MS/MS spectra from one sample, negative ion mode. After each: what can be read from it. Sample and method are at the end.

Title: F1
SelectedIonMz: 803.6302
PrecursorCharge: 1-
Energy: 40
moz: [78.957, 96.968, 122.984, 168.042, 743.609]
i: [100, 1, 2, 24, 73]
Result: Lipid: SM 38:1;O2 (C43H87N2O6P, [M+HCOO]-). Observed at 11.9 min.
Peaks: 168.042 C4H11NO4P-

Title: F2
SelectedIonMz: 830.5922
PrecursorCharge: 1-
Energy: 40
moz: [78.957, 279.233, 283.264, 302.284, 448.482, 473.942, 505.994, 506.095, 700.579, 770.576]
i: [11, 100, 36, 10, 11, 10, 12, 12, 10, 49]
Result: Ion C45H85NO10P-, likely [M+HCOO]- of C44H84NO8P; structure open. Observed at 10.6 min.
Peaks: 279.233 C18H31O2-; 283.264 C18H35O2-; 700.579 C44H79NO3P-

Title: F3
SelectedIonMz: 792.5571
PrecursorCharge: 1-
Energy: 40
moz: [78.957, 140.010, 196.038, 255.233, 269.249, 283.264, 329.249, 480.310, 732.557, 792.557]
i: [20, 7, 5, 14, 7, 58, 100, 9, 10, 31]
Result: Lipid: PE 18:0_22:5 (C45H80NO8P, [M-H]-). Observed at 10.4 min.
Peaks: 196.038 C5H11NO5P-; 255.233 C16H31O2-; 269.249 C17H33O2-; 283.264 C18H35O2-; 792.557 C45H79NO8P- precursor

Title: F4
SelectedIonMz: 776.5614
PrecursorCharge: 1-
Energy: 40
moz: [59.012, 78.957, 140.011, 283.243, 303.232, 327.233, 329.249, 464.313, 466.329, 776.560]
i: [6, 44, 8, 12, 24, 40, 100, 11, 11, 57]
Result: Ion C45H79NO7P-, likely [M-H]- of C45H80NO7P; structure open. Observed at 11.4 min.
Peaks: 140.011 C2H7NO4P-; 283.243 C21H31-; 303.232 C20H31O2-; 327.233 C22H31O2-; 329.249 C22H33O2-; 464.313 C23H47NO6P-; 466.329 C23H49NO6P-; 776.560 C45H79NO7P- precursor

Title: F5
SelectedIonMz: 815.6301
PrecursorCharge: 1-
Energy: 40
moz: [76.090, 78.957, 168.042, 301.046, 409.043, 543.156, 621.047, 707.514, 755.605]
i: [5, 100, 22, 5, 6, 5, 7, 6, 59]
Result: sphingomyelin; SM 39:2;O2; C44H87N2O6P; [M+HCOO]-. Observed at 10.7 min.
Peaks: 168.042 C4H11NO4P-; 755.605 C43H84N2O6P- loss of C2H4O2

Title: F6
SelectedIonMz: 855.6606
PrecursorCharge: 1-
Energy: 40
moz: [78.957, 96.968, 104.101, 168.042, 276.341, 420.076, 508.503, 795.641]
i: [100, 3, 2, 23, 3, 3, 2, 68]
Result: Fragments are those of a sphingomyelin. Mass fits SM 42:3;O2, C47H91N2O6P, as [M+HCOO]-. Observed at 11.9 min.
Peaks: 168.042 C4H11NO4P-

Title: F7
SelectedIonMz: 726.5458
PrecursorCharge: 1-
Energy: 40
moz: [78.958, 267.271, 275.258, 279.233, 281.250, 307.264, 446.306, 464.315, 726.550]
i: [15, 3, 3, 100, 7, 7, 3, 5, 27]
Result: Ion C41H77NO7P-, likely [M-H]- of C41H78NO7P; structure open. Observed at 11.8 min.
Peaks: 279.233 C18H31O2-; 307.264 C20H35O2-; 464.315 C23H47NO6P-; 726.550 C41H77NO7P- precursor

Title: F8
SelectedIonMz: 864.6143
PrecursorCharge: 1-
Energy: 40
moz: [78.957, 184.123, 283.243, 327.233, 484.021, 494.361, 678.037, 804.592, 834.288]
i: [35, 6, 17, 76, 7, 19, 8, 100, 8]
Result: Lipid PC O-40:6 (C48H86NO7P, [M+HCOO]-); chains and positions are not fixed. Observed at 10.5 min.
Peaks: 283.243 C21H31-; 327.233 C22H31O2-; 494.361 C25H53NO6P-; 804.592 C47H83NO7P- loss of C2H4O2

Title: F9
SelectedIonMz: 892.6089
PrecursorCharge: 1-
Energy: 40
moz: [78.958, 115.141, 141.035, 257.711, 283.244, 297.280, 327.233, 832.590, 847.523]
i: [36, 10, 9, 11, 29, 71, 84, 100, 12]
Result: PC 19:0_22:6, C49H86NO8P, [M+HCOO]-; phosphatidylcholine by its class-specific fragments. Chain lengths come from the fragments; sn-positions and double-bond positions are open. Observed at 9.9 min.
Peaks: 297.280 C19H37O2-; 327.233 C22H31O2-

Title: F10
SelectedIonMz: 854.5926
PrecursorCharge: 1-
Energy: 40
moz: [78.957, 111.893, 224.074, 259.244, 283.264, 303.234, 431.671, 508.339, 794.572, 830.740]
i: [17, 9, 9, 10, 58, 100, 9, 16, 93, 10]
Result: Lipid: PC 18:0_20:4 (C46H84NO8P, [M+HCOO]-). Observed at 10.1 min.
Peaks: 259.244 C19H31-; 283.264 C18H35O2-; 508.339 C25H51NO7P-; 794.572 C45H81NO8P- loss of C2H4O2

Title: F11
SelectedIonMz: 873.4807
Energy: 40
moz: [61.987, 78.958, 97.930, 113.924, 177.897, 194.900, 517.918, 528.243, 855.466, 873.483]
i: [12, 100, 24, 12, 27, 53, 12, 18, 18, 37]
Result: Unknown. Observed at 10.6 min.

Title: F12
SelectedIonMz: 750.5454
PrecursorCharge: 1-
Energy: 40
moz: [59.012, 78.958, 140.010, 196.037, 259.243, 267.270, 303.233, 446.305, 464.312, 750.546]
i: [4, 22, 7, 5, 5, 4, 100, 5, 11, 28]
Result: Ion C43H77NO7P-, likely [M-H]- of C43H78NO7P; structure open. Observed at 11.8 min.
Peaks: 196.037 C5H11NO5P-; 259.243 C19H31-; 303.233 C20H31O2-; 750.546 C43H77NO7P- precursor

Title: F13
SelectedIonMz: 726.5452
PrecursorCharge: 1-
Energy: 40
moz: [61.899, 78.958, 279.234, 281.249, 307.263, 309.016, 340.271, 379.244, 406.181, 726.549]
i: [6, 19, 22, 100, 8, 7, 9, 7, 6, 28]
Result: Lipid PE O-36:3 (C41H78NO7P, [M-H]-); chains and positions are not fixed. Observed at 11.6 min.
Peaks: 281.249 C18H33O2-; 307.263 C20H35O2-; 726.549 C41H77NO7P- precursor

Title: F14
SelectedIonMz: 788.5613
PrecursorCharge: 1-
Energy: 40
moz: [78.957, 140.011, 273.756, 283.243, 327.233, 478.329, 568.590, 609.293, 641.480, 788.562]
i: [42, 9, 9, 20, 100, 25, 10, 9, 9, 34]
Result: Ion C46H79NO7P-, likely [M-H]- of C46H80NO7P; structure open. Likely class: Glycerophospholipids. Observed at 12.1 min.
Peaks: 140.011 C2H7NO4P-; 283.243 C21H31-; 327.233 C22H31O2-; 478.329 C24H49NO6P-; 788.562 C46H79NO7P- precursor

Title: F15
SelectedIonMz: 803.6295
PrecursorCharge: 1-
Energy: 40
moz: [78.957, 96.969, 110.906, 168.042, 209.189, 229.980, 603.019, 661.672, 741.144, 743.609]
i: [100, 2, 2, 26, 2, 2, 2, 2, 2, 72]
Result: Fragments are those of a sphingomyelin. Mass fits SM 38:1;O2, C43H87N2O6P, as [M+HCOO]-. Only the total of carbons and double bonds is known. Observed at 11.4 min.
Peaks: 168.042 C4H11NO4P-

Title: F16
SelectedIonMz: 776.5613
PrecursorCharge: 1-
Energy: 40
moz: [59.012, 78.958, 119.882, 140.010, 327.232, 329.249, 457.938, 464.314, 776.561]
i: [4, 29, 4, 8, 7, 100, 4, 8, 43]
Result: Ion C45H79NO7P-, likely [M-H]- of C45H80NO7P; structure open. Observed at 11.9 min.
Peaks: 327.232 C22H31O2-; 329.249 C22H33O2-; 464.314 C23H47NO6P-; 776.561 C45H79NO7P- precursor

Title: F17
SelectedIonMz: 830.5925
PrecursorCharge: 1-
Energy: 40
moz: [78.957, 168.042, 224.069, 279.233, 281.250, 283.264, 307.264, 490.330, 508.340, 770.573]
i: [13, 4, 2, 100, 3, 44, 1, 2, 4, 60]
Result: phosphatidylcholine; PC 18:0_18:2; C44H84NO8P; [M+HCOO]-. Observed at 10.1 min.
Peaks: 279.233 C18H31O2-; 283.264 C18H35O2-; 508.340 C25H51NO7P-

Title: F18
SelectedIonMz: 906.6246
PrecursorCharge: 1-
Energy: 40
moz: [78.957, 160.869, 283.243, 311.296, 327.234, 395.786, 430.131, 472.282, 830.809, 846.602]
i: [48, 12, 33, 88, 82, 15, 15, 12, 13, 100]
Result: Fragments are those of a phosphatidylcholine. Mass fits PC 20:0_22:6, C50H88NO8P, as [M+HCOO]-. Observed at 11.4 min.
Peaks: 283.243 C21H31-; 472.282 C24H43NO6P-; 846.602 C49H85NO8P- loss of C2H4O2

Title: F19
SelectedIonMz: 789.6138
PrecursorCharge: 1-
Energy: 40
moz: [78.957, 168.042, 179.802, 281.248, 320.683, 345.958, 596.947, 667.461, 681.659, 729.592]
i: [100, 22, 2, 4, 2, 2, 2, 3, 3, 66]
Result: Lipid: SM 37:1;O2 (C42H85N2O6P, [M+HCOO]-). Observed at 10.2 min.
Peaks: 168.042 C4H11NO4P-; 281.248 C18H33O2-; 729.592 C41H82N2O6P- loss of C2H4O2

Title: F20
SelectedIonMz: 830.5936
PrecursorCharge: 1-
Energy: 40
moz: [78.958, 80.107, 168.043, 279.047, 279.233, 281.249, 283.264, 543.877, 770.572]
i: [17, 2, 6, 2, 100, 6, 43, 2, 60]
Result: Lipid: PC 18:0_18:2 (C44H84NO8P, [M+HCOO]-). Observed at 10.3 min.
Peaks: 168.043 C4H11NO4P-; 279.233 C18H31O2-; 281.249 C18H33O2-; 283.264 C18H35O2-; 770.572 C43H81NO8P- loss of C2H4O2

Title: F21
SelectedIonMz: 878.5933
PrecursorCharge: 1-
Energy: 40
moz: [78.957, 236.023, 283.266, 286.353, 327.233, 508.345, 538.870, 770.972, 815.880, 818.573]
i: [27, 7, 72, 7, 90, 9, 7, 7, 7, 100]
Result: Head-group and chain ions give phosphatidylcholine: PC 18:0_22:6, C48H84NO8P, [M+HCOO]-. Observed at 9.9 min.
Peaks: 327.233 C22H31O2-

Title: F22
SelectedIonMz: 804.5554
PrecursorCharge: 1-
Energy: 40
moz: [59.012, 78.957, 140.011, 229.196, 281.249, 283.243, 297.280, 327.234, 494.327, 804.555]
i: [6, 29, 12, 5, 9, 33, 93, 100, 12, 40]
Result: Fragments are those of a phosphatidylethanolamine. Mass fits PE 19:0_22:6, C46H80NO8P, as [M-H]-. Chain lengths come from the fragments; sn-positions and double-bond positions are open. Observed at 10.7 min.
Peaks: 140.011 C6H4O4-•; 229.196 C17H25-; 281.249 C18H33O2-; 283.243 C21H31-; 297.280 C19H37O2-; 494.327 C31H44NO4-; 804.555 C46H79NO8P- precursor

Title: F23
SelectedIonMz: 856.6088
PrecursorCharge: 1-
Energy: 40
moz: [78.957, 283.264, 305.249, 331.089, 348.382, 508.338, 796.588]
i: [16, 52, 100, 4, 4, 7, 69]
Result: Lipid: PC 18:0_20:3 (C46H86NO8P, [M+HCOO]-). Observed at 10.9 min.
Peaks: 283.264 C18H35O2-; 305.249 C20H33O2-

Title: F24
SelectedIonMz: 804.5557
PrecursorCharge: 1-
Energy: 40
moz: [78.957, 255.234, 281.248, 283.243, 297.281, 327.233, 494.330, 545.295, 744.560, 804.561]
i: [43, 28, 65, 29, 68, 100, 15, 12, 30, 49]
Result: [M-H]- of PE 19:0_22:6, C46H80NO8P (rule-based lipid annotation). Observed at 10.2 min.
Peaks: 281.248 C18H33O2-; 283.243 C21H31-; 327.233 C22H31O2-; 804.561 C46H79NO8P- precursor

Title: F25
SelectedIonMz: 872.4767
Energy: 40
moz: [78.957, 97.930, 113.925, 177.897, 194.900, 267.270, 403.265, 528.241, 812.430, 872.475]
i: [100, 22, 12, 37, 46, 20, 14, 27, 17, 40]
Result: Not annotated. Observed at 10.6 min.

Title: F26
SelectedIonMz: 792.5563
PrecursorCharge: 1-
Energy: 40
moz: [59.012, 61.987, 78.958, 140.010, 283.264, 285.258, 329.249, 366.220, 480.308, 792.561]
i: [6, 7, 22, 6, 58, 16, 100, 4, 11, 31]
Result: Fragments are those of a phosphatidylethanolamine. Mass fits PE 18:0_22:5, C45H80NO8P, as [M-H]-. Observed at 11.6 min.
Peaks: 283.264 C18H35O2-; 285.258 C21H33-; 329.249 C22H33O2-; 366.220 C20H33NO3P-; 480.308 C23H47NO7P-; 792.561 C45H79NO8P- precursor

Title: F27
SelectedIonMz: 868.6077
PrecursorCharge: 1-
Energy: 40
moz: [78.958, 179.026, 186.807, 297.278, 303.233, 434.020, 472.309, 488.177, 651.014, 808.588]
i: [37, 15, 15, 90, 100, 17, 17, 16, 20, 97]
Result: Level 3: PC 19:0_20:4 | C47H86NO8P | [M+HCOO]-. Observed at 10.7 min.
Peaks: 303.233 C20H31O2-

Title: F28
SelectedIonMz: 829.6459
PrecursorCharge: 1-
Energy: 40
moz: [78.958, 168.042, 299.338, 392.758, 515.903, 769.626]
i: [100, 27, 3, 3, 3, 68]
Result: sphingomyelin; SM 40:2;O2; C45H89N2O6P; [M+HCOO]-. Observed at 11.9 min.
Peaks: 168.042 C4H11NO4P-

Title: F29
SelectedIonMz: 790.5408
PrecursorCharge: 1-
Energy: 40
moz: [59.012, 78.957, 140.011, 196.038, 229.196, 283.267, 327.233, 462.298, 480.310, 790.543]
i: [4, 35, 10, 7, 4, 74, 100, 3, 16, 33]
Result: Ion C45H77NO8P-, likely [M-H]- of C45H78NO8P; structure open. Observed at 9.8 min.
Peaks: 140.011 C2H7NO4P-; 196.038 C5H11NO5P-; 229.196 C17H25-; 327.233 C22H31O2-; 480.310 C23H47NO7P-; 790.543 C45H77NO8P- precursor

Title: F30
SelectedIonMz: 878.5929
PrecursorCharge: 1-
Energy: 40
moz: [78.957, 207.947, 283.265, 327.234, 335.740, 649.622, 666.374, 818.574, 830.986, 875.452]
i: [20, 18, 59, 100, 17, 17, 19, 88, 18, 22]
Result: Head-group and chain ions give phosphatidylcholine: PC 18:0_22:6, C48H84NO8P, [M+HCOO]-. Observed at 10.1 min.
Peaks: 283.265 C18H35O2-

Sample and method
Organism or sample type: Mus musculus
Mass spectrometer: Thermo Q Exactive Plus Orbitrap
Preparation in this study: Heart tissue two-phase lipid extraction, dried and resuspended in acetonitrile/isopropanol/water. CSH C18 UHPLC, Q Exactive Plus, positive and negative ESI, full MS plus data-dependent MS/MS.
Sample: method: negative ion mode, reversed phase C18; treatment: sham surgery (control); time: 3 days post-surgery; material: heart; genotype: Fgf21 floxed control (wild type)
Project: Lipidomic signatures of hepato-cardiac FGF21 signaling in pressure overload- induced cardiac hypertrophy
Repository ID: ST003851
